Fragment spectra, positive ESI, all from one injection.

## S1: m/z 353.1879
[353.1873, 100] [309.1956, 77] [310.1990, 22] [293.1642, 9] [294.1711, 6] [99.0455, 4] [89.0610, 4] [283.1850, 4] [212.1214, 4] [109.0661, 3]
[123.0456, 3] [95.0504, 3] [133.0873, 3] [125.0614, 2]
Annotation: Not annotated. Elutes at 2.1 min.

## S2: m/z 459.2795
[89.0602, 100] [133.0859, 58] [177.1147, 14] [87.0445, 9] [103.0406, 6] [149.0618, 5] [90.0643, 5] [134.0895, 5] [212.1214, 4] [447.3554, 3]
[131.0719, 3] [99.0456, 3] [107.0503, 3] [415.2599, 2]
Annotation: The ion is C20H43O11+. Another ion of the same compound would help confirm this. Elutes at 2.2 min.
Assigned peaks: 87.0445 C4H7O2+; 89.0602 C4H9O2+; 133.0859 C6H13O3+

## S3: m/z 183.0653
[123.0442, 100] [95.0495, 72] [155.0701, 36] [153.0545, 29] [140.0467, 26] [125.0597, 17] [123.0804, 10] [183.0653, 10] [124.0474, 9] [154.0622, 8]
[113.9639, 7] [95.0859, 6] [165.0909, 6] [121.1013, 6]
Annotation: Ion C9H11O4+, likely [M+H]+ of C9H10O4; structure open. Elutes at 2.3 min.
Assigned peaks: 95.0495 C6H7O+; 95.0859 C7H11+; 123.0442 C7H7O2+; 125.0597 C7H9O2+; 140.0467 C7H8O3+•; 153.0545 C8H9O3+; 155.0701 C8H11O3+; 183.0653 C9H11O4+ precursor
Structure candidates for C9H10O4 [M+H]+, most likely first: Syringaldehyde, COc1cc(C=O)cc(OC)c1O (29%); 5-hydroxy-2,4-dimethoxybenzaldehyde, COc1cc(OC)c(C=O)cc1O (3%); 4-hydroxy-2,5-dimethoxybenzaldehyde, COc1cc(C=O)c(OC)cc1O (3%); none of these (65%)

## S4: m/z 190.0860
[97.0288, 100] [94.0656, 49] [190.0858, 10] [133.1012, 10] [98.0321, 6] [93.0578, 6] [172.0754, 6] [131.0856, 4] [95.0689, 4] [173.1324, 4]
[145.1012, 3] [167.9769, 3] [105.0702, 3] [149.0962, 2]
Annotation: Ion C11H12NO2+, likely [M+H]+ of C11H11NO2; structure open. Elutes at 2.3 min.
Assigned peaks: 94.0656 C6H8N+; 97.0288 C5H5O2+; 131.0856 C10H11+; 172.0754 C11H10NO+; 190.0858 C11H12NO2+ precursor

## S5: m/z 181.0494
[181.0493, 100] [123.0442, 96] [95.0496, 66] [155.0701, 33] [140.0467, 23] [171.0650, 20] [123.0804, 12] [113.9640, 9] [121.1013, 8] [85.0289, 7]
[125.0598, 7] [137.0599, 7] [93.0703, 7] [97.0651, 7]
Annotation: The ion is C9H9O4+. May be an in-source fragment. Elutes at 2.4 min.
Assigned peaks: 85.0289 C4H5O2+; 93.0703 C7H9+; 95.0496 C6H7O+; 97.0651 C6H9O+; 123.0442 C7H7O2+; 125.0598 C7H9O2+; 137.0599 C8H9O2+; 140.0467 C7H8O3+•; 181.0493 C9H9O4+ precursor

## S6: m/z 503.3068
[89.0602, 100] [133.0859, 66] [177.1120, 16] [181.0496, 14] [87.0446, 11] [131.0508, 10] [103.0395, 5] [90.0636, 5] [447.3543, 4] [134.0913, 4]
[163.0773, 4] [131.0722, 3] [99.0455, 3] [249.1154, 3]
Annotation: Neutral formula C22H46O12 ([M+H]+); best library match undecaethylene glycol, SMILES OCCOCCOCCOCCOCCOCCOCCOCCOCCOCCOCCO. No standard was run, so an isomer is possible. Elutes at 2.4 min.
Assigned peaks: 87.0446 C4H7O2+; 89.0602 C4H9O2+ from *CCOCCO; 133.0859 C6H13O3+ from *CCOCCOCCO; 177.1120 C8H17O4+ from *CCOCCOCCOCCO

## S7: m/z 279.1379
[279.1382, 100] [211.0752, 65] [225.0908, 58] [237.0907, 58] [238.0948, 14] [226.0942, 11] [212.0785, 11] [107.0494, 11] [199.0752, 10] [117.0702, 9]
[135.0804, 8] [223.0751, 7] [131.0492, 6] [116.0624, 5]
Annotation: The ion is C19H19O2+. Elutes at 2.4 min.
Assigned peaks: 107.0494 C7H7O+; 117.0702 C9H9+; 131.0492 C9H7O+; 135.0804 C9H11O+; 199.0752 C13H11O2+; 211.0752 C14H11O2+; 223.0751 C15H11O2+; 225.0908 C15H13O2+; 237.0907 C16H13O2+; 279.1382 C19H19O2+ precursor

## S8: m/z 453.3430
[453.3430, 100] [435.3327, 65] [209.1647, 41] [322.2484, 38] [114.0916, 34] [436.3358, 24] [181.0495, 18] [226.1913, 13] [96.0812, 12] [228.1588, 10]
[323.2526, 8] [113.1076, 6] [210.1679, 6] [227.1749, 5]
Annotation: The ion is C24H45N4O4+. Elutes at 2.4 min.
Assigned peaks: 96.0812 C6H10N+; 113.1076 C6H13N2+; 114.0916 C6H12NO+; 181.0495 C9H9O4+; 209.1647 C12H21N2O+; 226.1913 C12H24N3O+; 227.1749 C12H23N2O2+; 228.1588 C12H22NO3+; 322.2484 C18H32N3O2+; 435.3327 C24H43N4O3+; 453.3430 C24H45N4O4+ precursor

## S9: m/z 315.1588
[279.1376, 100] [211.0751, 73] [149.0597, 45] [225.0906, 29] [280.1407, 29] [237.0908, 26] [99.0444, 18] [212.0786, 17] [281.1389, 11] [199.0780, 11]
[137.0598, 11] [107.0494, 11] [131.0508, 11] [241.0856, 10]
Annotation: The ion is C19H23O4+. Elutes at 2.4 min.
Assigned peaks: 99.0444 C5H7O2+; 107.0494 C7H7O+; 137.0598 C8H9O2+; 149.0597 C9H9O2+; 211.0751 C14H11O2+; 225.0906 C15H13O2+; 237.0908 C16H13O2+; 241.0856 C15H13O3+; 279.1376 C19H19O2+

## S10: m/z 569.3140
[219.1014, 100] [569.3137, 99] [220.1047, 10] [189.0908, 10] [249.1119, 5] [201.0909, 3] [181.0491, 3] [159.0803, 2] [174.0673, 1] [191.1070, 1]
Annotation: C24H50O13, seen as [M+Na]+; assigned to dodecaethylene glycol, OCCOCCOCCOCCOCCOCCOCCOCCOCCOCCOCCOCCO. Another ion of the same compound would help confirm this. Elutes at 2.4 min.
Assigned peaks: 189.0908 C12H13O2+; 219.1014 C13H15O3+; 249.1119 C14H17O4+; 569.3137 C24H50NaO13+ precursor

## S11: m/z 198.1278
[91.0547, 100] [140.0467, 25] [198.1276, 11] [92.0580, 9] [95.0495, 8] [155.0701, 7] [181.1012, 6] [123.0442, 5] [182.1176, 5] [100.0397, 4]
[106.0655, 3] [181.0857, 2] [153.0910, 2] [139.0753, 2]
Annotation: The ion is C14H16N+. Likely class: Benzene and substituted derivatives. Elutes at 2.4 min.
Assigned peaks: 91.0547 C7H7+; 181.1012 C14H13+; 198.1276 C14H16N+ precursor

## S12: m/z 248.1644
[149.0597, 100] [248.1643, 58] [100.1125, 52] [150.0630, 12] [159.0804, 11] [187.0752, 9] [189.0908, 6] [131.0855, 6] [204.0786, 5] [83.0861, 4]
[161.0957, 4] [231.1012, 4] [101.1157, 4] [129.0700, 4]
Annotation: Ion C15H22NO2+, likely [M+H]+ of C15H21NO2; structure open. Elutes at 2.4 min.
Assigned peaks: 83.0861 C6H11+; 100.1125 C6H14N+; 131.0855 C10H11+; 149.0597 C9H9O2+; 159.0804 C11H11O+; 189.0908 C12H13O2+; 248.1643 C15H22NO2+ precursor

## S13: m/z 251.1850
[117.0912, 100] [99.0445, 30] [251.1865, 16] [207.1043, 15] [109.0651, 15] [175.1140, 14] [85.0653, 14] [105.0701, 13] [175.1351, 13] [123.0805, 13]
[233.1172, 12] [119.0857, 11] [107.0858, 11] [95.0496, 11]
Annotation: Ion C12H27O5+, likely [M+H]+ of C12H26O5; structure open. Elutes at 2.4 min.
Assigned peaks: 85.0653 C5H9O+; 95.0496 C6H7O+; 99.0445 C5H7O2+; 105.0701 C8H9+; 107.0858 C8H11+; 109.0651 C7H9O+; 117.0912 C6H13O2+; 119.0857 C9H11+; 123.0805 C8H11O+; 251.1865 C12H27O5+ precursor

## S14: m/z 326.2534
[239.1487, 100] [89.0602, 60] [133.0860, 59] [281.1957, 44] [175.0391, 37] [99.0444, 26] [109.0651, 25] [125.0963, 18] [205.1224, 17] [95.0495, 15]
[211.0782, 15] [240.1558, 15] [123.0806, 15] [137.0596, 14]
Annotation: Ion C15H36NO6+, likely [M+NH4]+ of C15H32O6; structure open. Elutes at 2.5 min.
Assigned peaks: 89.0602 C4H9O2+; 95.0495 C6H7O+; 99.0444 C5H7O2+; 109.0651 C7H9O+; 123.0806 C8H11O+; 125.0963 C8H13O+; 133.0860 C6H13O3+; 137.0596 C8H9O2+; 239.1487 C10H23O6+; 281.1957 C13H29O6+

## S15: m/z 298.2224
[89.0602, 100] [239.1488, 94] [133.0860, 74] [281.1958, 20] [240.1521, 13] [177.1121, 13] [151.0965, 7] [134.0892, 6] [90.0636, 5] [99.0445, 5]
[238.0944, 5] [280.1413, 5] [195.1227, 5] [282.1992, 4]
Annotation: Ion C13H32NO6+, likely [M+NH4]+ of C13H28O6; structure open. Elutes at 2.5 min.
Assigned peaks: 89.0602 C4H9O2+; 99.0445 C5H7O2+; 133.0860 C6H13O3+; 151.0965 C6H15O4+; 195.1227 C8H19O5+; 239.1488 C10H23O6+; 281.1958 C13H29O6+

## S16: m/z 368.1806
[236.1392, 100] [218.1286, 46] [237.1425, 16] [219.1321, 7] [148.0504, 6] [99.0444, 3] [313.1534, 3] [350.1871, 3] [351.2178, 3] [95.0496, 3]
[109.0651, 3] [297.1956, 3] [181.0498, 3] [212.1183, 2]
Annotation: Ion C17H26N3O6+, likely [M+H]+ of C17H25N3O6; structure open. Likely class: Pyrimidine nucleosides. Elutes at 2.5 min.
Assigned peaks: 148.0504 C7H6N3O+; 218.1286 C12H16N3O+; 236.1392 C12H18N3O2+
Structure candidates for C17H25N3O6 [M+H]+, most likely first: CCCCCC(O)c1cnc2ccn(C3OC(CO)C(O)C3O)c(=O)n12 (in silico) (15%); none of these (85%)

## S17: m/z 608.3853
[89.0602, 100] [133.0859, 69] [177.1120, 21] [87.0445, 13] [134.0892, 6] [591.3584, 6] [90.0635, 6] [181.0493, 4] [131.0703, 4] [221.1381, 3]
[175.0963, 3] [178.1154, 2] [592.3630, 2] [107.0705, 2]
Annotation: Formula C26H54O14, ion [M+NH4]+. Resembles HO-PEG13-OH (C(COCCOCCOCCOCCOCCOCCOCCOCCO)OCCOCCOCCOCCO) but not peak for peak; possibly an isomer. Elutes at 2.5 min.
Assigned peaks: 87.0445 C4H7O2+; 89.0602 C4H9O2+; 133.0859 C6H13O3+; 177.1120 C8H17O4+; 221.1381 C10H21O5+

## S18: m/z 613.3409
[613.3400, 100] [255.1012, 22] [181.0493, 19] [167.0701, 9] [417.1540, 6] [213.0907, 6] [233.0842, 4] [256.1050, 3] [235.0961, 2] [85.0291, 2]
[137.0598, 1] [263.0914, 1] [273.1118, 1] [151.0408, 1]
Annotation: C26H54O14, seen as [M+Na]+; assigned to HO-PEG13-OH, OCCOCCOCCOCCOCCOCCOCCOCCOCCOCCOCCOCCOCCO. Another ion of the same compound would help confirm this. Elutes at 2.5 min.
Assigned peaks: 85.0291 C4H5O2+; 137.0598 C8H9O2+; 167.0701 C9H11O3+; 181.0493 C9H9O4+; 213.0907 C14H13O2+; 235.0961 C13H15O4+; 255.1012 C16H15O3+; 263.0914 C14H15O5+; 273.1118 C16H17O4+; 613.3400 C26H54NaO14+ precursor

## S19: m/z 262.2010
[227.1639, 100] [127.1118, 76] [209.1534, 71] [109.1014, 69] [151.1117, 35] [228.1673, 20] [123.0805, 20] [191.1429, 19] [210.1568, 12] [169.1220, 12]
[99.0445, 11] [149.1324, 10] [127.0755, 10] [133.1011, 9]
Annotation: Ion C13H28NO4+, likely [M+NH4]+ of C13H24O4; structure open. Elutes at 2.5 min.
Assigned peaks: 99.0445 C5H7O2+; 109.1014 C8H13+; 123.0805 C8H11O+; 127.0755 C7H11O2+; 127.1118 C8H15O+; 133.1011 C10H13+; 149.1324 C11H17+; 151.1117 C10H15O+; 169.1220 C10H17O2+; 191.1429 C13H19O+; 209.1534 C13H21O2+; 227.1639 C13H23O3+
Structure candidates for C13H24O4 [M+NH4]+, most likely first: CC(=O)CCC(O)C1(C)CCC(C(C)(C)O)O1 (11%); none of these (89%)

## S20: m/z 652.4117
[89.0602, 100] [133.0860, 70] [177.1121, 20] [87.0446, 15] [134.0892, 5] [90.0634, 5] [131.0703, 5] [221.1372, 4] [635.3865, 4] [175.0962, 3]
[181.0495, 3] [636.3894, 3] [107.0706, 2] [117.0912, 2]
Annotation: Tentative: HO-PEG14-OH (C28H58O15, [M+NH4]+), C(COCCOCCOCCOCCOCCOCCO)OCCOCCOCCOCCOCCOCCOCCO, or a close isomer. Elutes at 2.6 min.
Assigned peaks: 87.0446 C4H7O2+; 89.0602 C4H9O2+; 117.0912 C6H13O2+; 131.0703 C6H11O3+; 133.0860 C6H13O3+; 175.0962 C8H15O4+; 177.1121 C8H17O4+; 635.3865 C28H59O15+

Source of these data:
Study organism: Bike
MS platform: Q Exactive
Study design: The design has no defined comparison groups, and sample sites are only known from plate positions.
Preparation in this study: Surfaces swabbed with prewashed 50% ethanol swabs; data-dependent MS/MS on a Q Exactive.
Extract: 50% ethanol swab
Setting: bike and helmet surfaces
Material: swab of bike, helmet or lock surface
Study: Wide MS Course Human Habitat Group 1
